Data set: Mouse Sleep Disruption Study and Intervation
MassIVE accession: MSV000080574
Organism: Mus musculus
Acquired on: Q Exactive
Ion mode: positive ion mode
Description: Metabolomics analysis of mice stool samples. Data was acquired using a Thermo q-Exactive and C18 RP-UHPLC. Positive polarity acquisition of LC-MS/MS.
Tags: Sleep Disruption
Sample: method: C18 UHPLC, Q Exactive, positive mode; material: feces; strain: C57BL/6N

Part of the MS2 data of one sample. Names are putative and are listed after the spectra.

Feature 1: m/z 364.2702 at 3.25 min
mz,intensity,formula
81.0700,100,C6H9+
275.1998,99,C18H27O2+ (loss of H11NO4)
95.0854,96,C7H11+
293.2104,96,C18H29O3+ (loss of H9NO3)
153.1272,88,C10H17O+
67.0545,84,C5H7+
139.1115,79,C9H15O+
93.0698,79,C7H9+
83.0492,56,C5H7O+
85.0648,55,C5H9O+
99.0804,53,C6H11O+
79.0543,52,C6H7+
121.1011,51,
109.1011,48,C8H13+
107.0854,47,C8H11+
57.0703,46,C4H9+
133.1009,45,C10H13+
135.1165,43,C10H15+
Feature 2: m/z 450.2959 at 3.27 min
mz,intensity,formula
450.2954,100,C24H40N3O5+ (precursor)
110.0711,62,C5H8N3+
156.0767,27,C6H10N3O2+
404.2904,20,C23H38N3O3+ (loss of CH2O2)
136.0616,15,
95.0602,9,C5H7N2+
112.0867,7,C5H10N3+
405.2935,5,
83.0604,4,C4H7N2+
81.0699,3,C6H9+
111.0742,3,
406.3082,3,
95.0855,2,C7H11+
83.0855,2,
93.0699,2,
55.0546,2,
69.0703,2,
113.0708,2,
Feature 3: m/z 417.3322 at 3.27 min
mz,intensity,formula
417.3317,100,C22H45N2O5+ (precursor)
72.0809,39,C4H10N+
399.3196,15,C22H43N2O4+ (loss of H2O)
70.0653,14,C4H8N+
381.3126,13,C22H41N2O3+ (loss of 2 H2O)
319.2229,12,C15H31N2O5+ (loss of C7H14)
81.0699,11,C6H9+
109.1011,10,C8H13+
95.0853,9,C7H11+
107.0853,9,C8H11+
167.0702,9,C9H11O3+
121.1012,9,
93.0695,8,C7H9+
181.0495,8,C9H9O4+
364.2859,8,C22H38NO3+ (loss of 2 H2O + NH3)
242.1743,8,C13H24NO3+
132.0651,7,C5H10NO3+
228.1594,7,C12H22NO3+

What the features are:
1 (364.2702): C18H38NO6+; most likely C18H34O6 as [M+NH4]+. No structure assigned.
2 (450.2959): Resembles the [M+H]+ spectrum of FA 18:2 amide of histidine (m/z 418.3064); the precursor differs by +O2. (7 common, 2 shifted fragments) Ion C24H40N3O5+, neutral C24H39N3O5. The formula is firmer than the structure.
3 (417.3322): The ion is C22H45N2O5+.
